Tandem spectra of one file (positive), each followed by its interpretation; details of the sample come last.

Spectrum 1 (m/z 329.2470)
> 329.2472(100) <C22H33O2+ precursor>
> 93.0699(29) <C7H9+>
> 133.1011(28) <C10H13+>
> 81.0700(28) <C6H9+>
> 121.1011(26) <C9H13+>
> 119.0855(25) <C9H11+>
> 131.0855(23) <C10H11+>
> 95.0855(23) <C7H11+>
> 107.0855(21) <C8H11+>
> 175.1481(21) <C13H19+>
> 145.1011(21) <C11H13+>
> 161.1325(21) <C12H17+>
> 147.1168(20) <C11H15+>
> 135.1168(19) <C10H15+>
> 67.0546(19) <C5H7+>
> 91.0542(18) <C7H7+>
> 109.1012(18) <C8H13+>
> 159.1169(17) <C12H15+>
> 173.1325(17) <C13H17+>
> 215.1794(17) <C16H23+>
> 105.0699(16) <C8H9+>
> 201.1636(15) <C15H21+>
> 149.1325(14) <C11H17+>
> 163.1481(14) <C12H19+>
> 117.0699(14) <C9H9+>
> 187.1480(13) <C14H19+>
> 79.0544(13) <C6H7+>
> 311.2360(12) <C22H31O+ (loss of H2O)>
ID: Composition C22H33O2+; not identified further. Class: Fatty Acyls. (p = 1.00). tR 464 s.

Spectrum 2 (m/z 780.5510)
> 146.9818(100) <C2H5NaO4P+>
> 86.0965(46) <C5H12N+>
> 184.0733(26)
> 597.4857(19)
> 81.0700(10) <C6H9+>
> 95.0855(9) <C7H11+>
> 721.4781(7) <C39H71NaO8P+ (loss of C3H9N)>
> 67.0546(6) <C5H7+>
> 57.0703(6) <C4H9+>
> 71.0858(5) <C5H11+>
> 780.5514(5) <C42H80NNaO8P+ precursor>
> 109.1012(5) <C8H13+>
> 575.5047(5) <C37H67O4+>
ID: Likely formula C42H80NO8P ([M+Na]+, ion C42H80NNaO8P+). Class: Glycerophospholipids. (p = 0.96). tR 471 s.

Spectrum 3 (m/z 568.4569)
> 368.3526(100) <C23H46NO2+>
> 311.2939(48) <C20H39O2+>
> 123.1168(41) <C9H15+>
> 568.4573(38) <C33H62NO6+ precursor>
> 102.0914(36) <C5H12NO+>
> 81.0701(17) <C6H9+>
> 369.3558(13)
> 84.0810(7) <C5H10N+>
> 62.0605(5) <C2H8NO+>
> 312.2971(5)
ID: Composition C33H62NO6+; not identified further. Class: Fatty Acyls. (p = 0.99). tR 472 s.

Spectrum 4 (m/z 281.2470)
> 69.0702(100) <C5H9+>
> 83.0857(82) <C6H11+>
> 97.1012(78) <C7H13+>
> 95.0855(59) <C7H11+>
> 81.0701(51) <C6H9+>
> 245.2265(51) <C18H29+ (loss of 2 H2O)>
> 111.1168(37) <C8H15+>
> 55.0547(37) <C4H7+>
> 109.1013(36) <C8H13+>
> 57.0704(36) <C4H9+>
> 133.1012(35) <C10H13+>
> 263.2368(32) <C18H31O+ (loss of H2O)>
> 147.1168(28) <C11H15+>
> 119.0855(28) <C9H11+>
> 161.1325(26)
> 121.1012(25) <C9H13+>
> 107.0856(24) <C8H11+>
> 67.0546(23) <C5H7+>
> 149.1326(22) <C11H17+>
> 135.1168(20) <C10H15+>
> 175.1483(18)
> 123.1169(18) <C9H15+>
> 71.0858(17) <C5H11+>
> 93.0700(17) <C7H9+>
> 105.0699(17) <C8H9+>
> 163.1479(13) <C12H19+>
> 91.0543(12) <C7H7+>
> 151.1119(12) <C10H15O+>
ID: Composition C18H33O2+; not identified further. Class: Fatty Acyls. (p = 1.00). tR 474 s.

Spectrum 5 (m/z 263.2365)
> 263.2367(100) <C18H31O+ precursor>
> 95.0855(76) <C7H11+>
> 81.0700(71) <C6H9+>
> 245.2263(63) <C18H29+ (loss of H2O)>
> 109.1012(50) <C8H13+>
> 67.0546(44) <C5H7+>
> 123.1167(26) <C9H15+>
> 121.1011(23) <C9H13+>
> 147.1166(20) <C11H15+>
> 133.1009(19) <C10H13+>
> 83.0856(19) <C6H11+>
> 93.0699(18) <C7H9+>
> 175.1478(17) <C13H19+ (loss of C5H12O)>
> 57.0704(16) <C4H9+>
> 135.1168(16) <C10H15+>
> 119.0855(16) <C9H11+>
> 149.1325(16) <C11H17+>
> 161.1326(15) <C12H17+>
> 107.0856(14) <C8H11+>
> 69.0702(13) <C5H9+>
> 163.1479(12) <C12H19+>
> 165.1636(11) <C12H21+ (loss of C6H10O)>
> 189.1644(11) <C14H21+ (loss of C4H10O)>
> 137.1322(7) <C10H17+>
> 179.1794(7) <C13H23+ (loss of C5H8O)>
> 105.0698(6) <C8H9+>
> 71.0858(6) <C5H11+>
> 79.0543(6) <C6H7+>
ID: Composition C18H31O+; not identified further. Class: Fatty Acyls. (p = 1.00). tR 476 s.

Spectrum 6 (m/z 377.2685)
> 377.2688(100) <C23H37O4+ precursor>
> 287.2365(85) <C20H31O+ (loss of C3H6O3)>
> 269.2262(78) <C20H29+>
> 121.1012(70) <C9H13+>
> 81.0701(62) <C6H9+>
> 119.0856(56) <C9H11+>
> 203.1797(52) <C15H23+>
> 93.0700(47) <C7H9+>
> 67.0546(46) <C5H7+>
> 133.1011(44) <C10H13+>
> 95.0855(40) <C7H11+>
> 105.0700(40) <C8H9+>
> 185.1325(39) <C14H17+>
> 171.1168(38) <C13H15+>
> 131.0855(36) <C10H11+>
> 135.1167(33) <C10H15+>
> 107.0857(32) <C8H11+>
> 147.1168(32) <C11H15+>
> 91.0542(29) <C7H7+>
> 117.0700(28) <C9H9+>
> 245.2263(28) <C18H29+>
> 145.1012(27) <C11H13+>
> 109.1013(25) <C8H13+>
> 175.1478(25) <C13H19+>
> 79.0544(24) <C6H7+>
> 177.1636(24) <C13H21+>
> 149.0961(24) <C10H13O+>
> 189.1636(23) <C14H21+>
ID: Composition C23H37O4+; not identified further. Class: Fatty Acyls. (p = 0.99). tR 483 s.

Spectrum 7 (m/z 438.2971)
> 155.0104(100) <C3H8O5P+>
> 98.9841(16) <H4O4P+>
> 95.0856(15) <C7H11+>
> 57.0703(14) <C4H9+>
> 71.0859(11) <C5H11+>
> 109.1012(11) <C8H13+>
> 421.2721(11) <C21H42O6P+ (loss of NH3)>
> 85.1013(11) <C6H13+>
> 97.1012(10) <C7H13+>
> 81.0700(8) <C6H9+>
> 83.0856(7) <C6H11+>
> 267.2675(6) <C18H35O+>
> 123.1169(5) <C9H15+>
ID: Composition C21H45NO6P+; not identified further. (p = 0.99). tR 484 s.
Structure candidates for C21H41O6P [M+NH4]+, most likely first: CPA(18:0/0:0), CCCCCCCCCCCCCCCCCC(=O)OCC1COP(=O)(O)O1 0.45 | CCCCCCCC=CCCCCCCCCC1OCC(COP(=O)(O)O)O1 0.03 | none of these 0.52

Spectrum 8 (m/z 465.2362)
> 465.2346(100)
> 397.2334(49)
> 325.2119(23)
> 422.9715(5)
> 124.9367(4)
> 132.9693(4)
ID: No annotation. tR 486 s.

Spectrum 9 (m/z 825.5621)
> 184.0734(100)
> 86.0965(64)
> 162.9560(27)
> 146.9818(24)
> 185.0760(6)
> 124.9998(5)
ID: No annotation. tR 495 s.

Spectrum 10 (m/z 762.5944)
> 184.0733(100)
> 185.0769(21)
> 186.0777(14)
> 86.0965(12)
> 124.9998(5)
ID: Unassigned. tR 502 s.

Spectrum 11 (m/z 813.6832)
> 184.0733(100) <C5H15NO4P+>
> 86.0965(12) <C5H12N+>
> 185.0769(11)
> 186.0777(5)
> 124.9998(5) <C2H6O4P+>
ID: [M+H]+ of SM 42:2;O2, C47H93N2O6P (rule-based lipid annotation). tR 503 s.

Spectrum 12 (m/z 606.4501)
> 184.0734(100) <C5H15NO4P+>
> 104.1070(91) <C5H14NO+>
> 86.0965(16) <C5H12N+>
> 606.4470(14) <C32H65NO7P+ precursor>
> 125.0003(4) <C2H6O4P+>
ID: Level 3: LPC 24:1 | C32H64NO7P | [M+H]+. tR 504 s.

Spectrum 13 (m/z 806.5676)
> 184.0734(100) <C5H15NO4P+>
> 86.0965(16) <C5H12N+>
> 146.9818(12)
> 124.9999(4) <C2H6O4P+>
ID: [M+H]+ of PC 38:6, C46H80NO8P. (p = 0.96). tR 520 s.

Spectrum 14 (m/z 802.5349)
> 146.9818(100) <C2H5NaO4P+>
> 86.0965(56) <C5H12N+>
> 184.0734(35)
> 619.4700(32)
> 743.4607(11) <C41H69NaO8P+ (loss of C3H9N)>
> 95.0856(8) <C7H11+>
> 620.4743(7)
> 57.0704(6) <C4H9+>
> 71.0859(6) <C5H11+>
> 313.2730(6) <C19H37O3+>
> 71.0733(5)
> 81.0700(5) <C6H9+>
> 91.0543(5) <C7H7+>
> 93.0699(5) <C7H9+>
> 79.0544(4) <C6H7+>
> 109.1012(4) <C8H13+>
> 67.0546(4) <C5H7+>
ID: Composition C44H78NNaO8P+; not identified further. Class: Glycerophospholipids. (p = 0.97). tR 521 s.

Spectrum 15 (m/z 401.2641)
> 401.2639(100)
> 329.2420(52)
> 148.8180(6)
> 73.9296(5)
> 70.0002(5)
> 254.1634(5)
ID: Unassigned. tR 539 s.

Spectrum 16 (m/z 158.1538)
> 158.1540(100) <C9H20NO+ precursor>
> 102.0913(44) <C5H12NO+ (loss of C4H8)>
> 90.9765(17)
> 57.0704(9) <C4H9+>
> 112.1114(2) <C7H14N+ (loss of C2H6O)>
> 140.0693(2)
> 130.9795(2)
> 71.9607(2)
ID: Likely formula C9H19NO ([M+H]+, ion C9H20NO+). (p = 0.98). tR 546 s.
Structure candidates for C9H19NO [M+H]+, most likely first: 3-methyl-N-(2-methylpropyl)butanamide, CC(C)CNC(=O)CC(C)C 0.04 | N,N-dibutylformamide, CCCCN(C=O)CCCC 0.04 | N-(2-methylpropyl)pentanamide, CCCCC(=O)NCC(C)C 0.04 | none of these 0.88

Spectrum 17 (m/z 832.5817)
> 184.0733(100) <C5H15NO4P+>
> 86.0965(23) <C5H12N+>
> 146.9818(20)
> 124.9999(5) <C2H6O4P+>
> 649.5163(4) <C36H74O7P+>
ID: Likely formula C48H82NO8P ([M+H]+, ion C48H83NO8P+). Class: Glycerophospholipids. (p = 0.98). tR 553 s.
